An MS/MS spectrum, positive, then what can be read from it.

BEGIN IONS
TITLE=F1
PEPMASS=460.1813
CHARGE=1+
425.144 100 C20H25O10+ (loss of H2O + NH3)
407.131 73
347.112 71 C18H19O7+
379.139 69 C19H23O8+ (loss of CH7NO3)
365.123 63 C18H21O8+ (loss of C2H9NO3)
393.117 57
361.128 56 C19H21O7+ (loss of CH9NO4)
319.117 49
301.107 49 C17H17O5+
259.097 43
END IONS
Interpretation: Composition C20H30NO11+; not identified further. Confidence 0.99. Retention time: 4.2 min.

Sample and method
Source given for the study: environmental samples
Mass spectrometer: Q Exactive
Setting: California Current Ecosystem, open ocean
Material: seawater dissolved organic matter
Extract: solid-phase extraction, PPL cartridge
Data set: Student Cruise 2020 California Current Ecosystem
